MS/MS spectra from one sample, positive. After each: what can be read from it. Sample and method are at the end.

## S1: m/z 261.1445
High, > 20 %: [72.0814 [C4H10N+], 84.0450 [C4H6NO+], 86.0970 [C5H12N+], 102.0553 [C4H8NO2+], 132.1020 [C6H14NO2+], 144.0655 [C6H10NO3+], 162.0760 [C6H12NO4+ loss of C5H9NO], 197.1284 [C10H17N2O2+ loss of CH2O2 + H2O], 243.1339 [C11H19N2O4+ loss of H2O]]
Mid, 5–20 %: [129.0659 [C5H9N2O2+], 141.0659 [C6H9N2O2+], 225.1232 [C11H17N2O3+ loss of 2 H2O], 261.1443 [C11H21N2O5+ (precursor)]]
Low, ≤ 5 %: [87.1002, 114.0916 [C6H12NO+], 116.0708]
Interpretation: Likely formula C11H20N2O5 ([M+H]+, ion C11H21N2O5+). Class: Carboxylic acids and derivatives. (p = 0.96). It comes off at 250 s.

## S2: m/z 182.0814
High, > 20 %: [122.0603 [C7H8NO+ loss of C2H4O2], 140.0707 [C7H10NO2+ loss of C2H2O]]
Mid, 5–20 %: [94.0656 [C6H8N+ loss of C3H4O3], 136.0757 [C8H10NO+ loss of CH2O2], 182.0804 [C9H12NO3+ (precursor)]]
Low, ≤ 5 %: [164.0704, 164.1069]
Interpretation: Likely formula C9H11NO3 ([M+H]+, ion C9H12NO3+). (p = 0.85). It comes off at 232 s.

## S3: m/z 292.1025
High, > 20 %: [84.0450 [C4H6NO+], 85.0290 [C4H5O2+], 96.0448 [C5H6NO+], 97.0289 [C5H5O2+], 112.0396 [C5H6NO2+], 114.0553 [C5H8NO2+], 124.0395 [C6H6NO2+], 125.0235 [C6H5O3+], 132.0656 [C5H10NO3+], 142.0499 [C6H8NO3+], 157.0496 [C7H9O4+], 160.0605 [C6H10NO4+], 169.0495 [C8H9O4+], 187.0602 [C8H11O5+], 202.0710 [C8H12NO5+ loss of C3H6O3], 250.0920 [C9H16NO7+ loss of C2H2O], 292.1024 [C11H18NO8+ (precursor)]]
Mid, 5–20 %: [72.0451 [C3H6NO+], 86.0606 [C4H8NO+], 98.0605 [C5H8NO+], 113.0236 [C5H5O3+], 222.0972 [C8H16NO6+ loss of C3H2O2]]
Interpretation: Ion formula C11H18NO8+; adduct and structure open. (p = 1.00). It comes off at 257 s.

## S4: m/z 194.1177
High, > 20 %: [135.0441 [C8H7O2+ loss of C3H9N], 194.1178 [C11H16NO2+ (precursor)]]
Mid, 5–20 %: [107.0495 [C7H7O+ loss of C4H9NO], 124.0507, 152.0705 [C8H10NO2+ loss of C3H6], 176.0924]
Low, ≤ 5 %: [148.0758 [C9H10NO+ loss of C2H6O], 167.0566, 176.0708, 188.9249]
Interpretation: Ion formula C11H16NO2+; adduct and structure open. (p = 1.00). It comes off at 248 s.

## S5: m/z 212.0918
High, > 20 %: [152.0706 [C8H10NO2+ loss of C2H4O2], 194.0812 [C10H12NO3+ loss of H2O]]
Mid, 5–20 %: [124.0758 [C7H10NO+ loss of C3H4O3], 134.0601 [C8H8NO+ loss of C2H6O3], 212.0916 [C10H14NO4+ (precursor)]]
Low, ≤ 5 %: [188.9253, 193.9299]
Interpretation: Likely formula C10H13NO4 ([M+H]+, ion C10H14NO4+). (p = 0.97). It comes off at 228 s.
Chance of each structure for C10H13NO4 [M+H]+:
8% CC(=O)OCc1c(CO)cnc(C)c1O
3% CC(=O)OCc1cnc(C)c(O)c1CO (in silico)
89% something else

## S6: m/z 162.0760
High, > 20 %: [82.0657 [C5H8N+ loss of CH4O4], 86.0606 [C4H8NO+ loss of C2H4O3], 87.0446 [C4H7O2+ loss of C2H5NO2], 88.0398 [C3H6NO2+ loss of C3H6O2], 98.0605 [C5H8NO+ loss of CH2O2 + H2O], 116.0709 [C5H10NO2+ loss of CH2O2], 144.0656 [C6H10NO3+ loss of H2O]]
Mid, 5–20 %: [70.0658 [C4H8N+ loss of C2H4O4], 74.0607 [C3H8NO+ loss of C3H4O3], 75.0447 [C3H7O2+ loss of C3H5NO2], 114.0552 [C5H8NO2+ loss of CH4O2], 120.0656 [C4H10NO3+ loss of C2H2O], 126.0551 [C6H8NO2+ loss of 2 H2O], 132.0656 [C5H10NO3+ loss of CH2O], 162.0763 [C6H12NO4+ (precursor)]]
Low, ≤ 5 %: [70.0294 [C3H4NO+ loss of C3H8O3], 80.0501 [C5H6N+ loss of CH6O4], 100.0761, 116.9722, 135.0553]
Interpretation: Ion formula C6H12NO4+; adduct and structure open. (p = 1.00). It comes off at 236 s.

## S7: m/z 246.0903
High, > 20 %: [101.0172 [C3H5N2S+], 200.0852 [C8H14N3OS+ loss of CH2O2], 246.0908 [C9H16N3O3S+ (precursor)]]
Mid, 5–20 %: [84.0813 [C5H10N+], 86.0970 [C5H12N+], 132.1020 [C6H14NO2+]]
Low, ≤ 5 %: [72.0814]
Interpretation: Likely formula C9H15N3O3S ([M+H]+, ion C9H16N3O3S+). (p = 0.84). It comes off at 238 s.
Chance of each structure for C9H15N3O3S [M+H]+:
21% CC(C)C(NC(=O)C1CSC(N)=N1)C(=O)O (in silico)
79% something else

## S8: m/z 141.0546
High, > 20 %: [95.0497 [C6H7O+ loss of CH2O2], 113.0600 [C6H9O2+ loss of CO], 123.0443 [C7H7O2+ loss of H2O], 141.0549 [C7H9O3+ (precursor)]]
Mid, 5–20 %: [71.0498 [C4H7O+ loss of C3H2O2], 79.0549 [C6H7+ loss of CH2O3], 81.0341 [C5H5O+ loss of C2H4O2], 95.0860, 97.0653 [C6H9O+ loss of CO2], 116.9725]
Low, ≤ 5 %: [70.0659, 72.0451, 85.0290, 96.0894, 99.0446 [C5H7O2+ loss of C2H2O], 112.9671, 113.0236 [C5H5O3+ loss of C2H4], 117.9667, 118.9677, 124.0398, 130.9772, 135.9565]
Interpretation: Likely formula C7H8O3 ([M+H]+, ion C7H9O3+). (p = 0.96). It comes off at 258 s.

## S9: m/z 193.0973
High, > 20 %: [149.0709 [C8H9N2O+ loss of C2H4O], 177.0659 [C9H9N2O2+ loss of CH4]]
Mid, 5–20 %: [70.0659 [C4H8N+], 125.0712 [C6H9N2O+ loss of C4H4O], 135.0444 [C8H7O2+ loss of C2H6N2], 136.0476, 149.1071 [C9H13N2+ loss of CO2], 177.0915, 177.1027]
Low, ≤ 5 %: [93.0453, 136.0756 [C8H10NO+ loss of C2H3NO], 153.0755, 175.0869, 177.1384]
Interpretation: Ion formula C10H13N2O2+; adduct and structure open. (p = 0.95). It comes off at 232 s.

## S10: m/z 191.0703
High, > 20 %: [91.0547 [C7H7+], 95.0496 [C6H7O+ loss of C5H4O2], 97.0288 [C5H5O2+ loss of C6H6O], 105.0702 [C8H9+ loss of C3H2O3], 107.0495 [C7H7O+ loss of C4H4O2], 109.0287 [C6H5O2+ loss of C5H6O], 115.0545 [C9H7+ loss of C2H4O3], 117.0701 [C9H9+ loss of C2H2O3], 121.0286 [C7H5O2+ loss of C4H6O], 121.0649 [C8H9O+ loss of C3H2O2], 125.0235 [C6H5O3+ loss of C5H6], 133.0648 [C9H9O+ loss of C2H2O2], 145.0647 [C10H9O+ loss of CH2O2], 160.0518 [C10H8O2+•], 161.0596 [C10H9O2+ loss of CH2O], 173.0596 [C11H9O2+ loss of H2O], 191.0699 [C11H11O3+ (precursor)]]
Mid, 5–20 %: [79.0548 [C6H7+], 81.0341 [C5H5O+], 131.0491 [C9H7O+ loss of C2H4O2], 132.0570, 163.0751 [C10H11O2+ loss of CO]]
Interpretation: Ion formula C11H11O3+; adduct and structure open. (p = 1.00). It comes off at 249 s.

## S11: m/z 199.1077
High, > 20 %: [70.0659 [C4H8N+], 72.0815 [C4H10N+], 84.0450 [C4H6NO+], 86.0970 [C5H12N+], 128.1070 [C7H14NO+ loss of C2HNO2], 130.0652, 153.1022 [C8H13N2O+ loss of CH2O2], 155.1073, 158.0830, 159.0918, 175.1189]
Mid, 5–20 %: [71.0691, 74.0607 [C3H8NO+], 82.0657 [C5H8N+], 110.0605 [C6H8NO+ loss of C3H7NO2], 125.0711 [C6H9N2O+ loss of C3H6O2], 130.0505 [C5H8NO3+ loss of C4H7N], 138.0552 [C7H8NO2+ loss of C2H7NO], 142.0652, 156.0659 [C7H10NO3+ loss of C2H5N], 183.1020, 184.0605]
Interpretation: Ion formula C9H15N2O3+; adduct and structure open. (p = 0.99). It comes off at 250 s.

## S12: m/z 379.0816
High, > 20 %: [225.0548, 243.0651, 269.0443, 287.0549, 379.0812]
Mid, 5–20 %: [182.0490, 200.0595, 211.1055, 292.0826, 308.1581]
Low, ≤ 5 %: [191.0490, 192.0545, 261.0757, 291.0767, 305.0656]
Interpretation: No confident match or formula. It comes off at 254 s.

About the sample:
Organism or sample type: Streptomyces sp. 11-1-2
MS platform: Q Exactive
Study design: Streptomyces sp. 11-1-2, a potato scab pathogen, was cultured on two nutrient-rich agar media to profile its specialized metabolites, including the phytotoxins nigericin and geldanamycin. Extracts from strain cultures were compared with medium-only controls.
Strain: 11-1-2
Genotype: wild type
Material: agar culture ethyl acetate extract
Medium: yeast extract-malt extract-starch agar
Time: 14 days
Project: Metabolomics of plant pathogen Streptomyces sp. 11-1-2
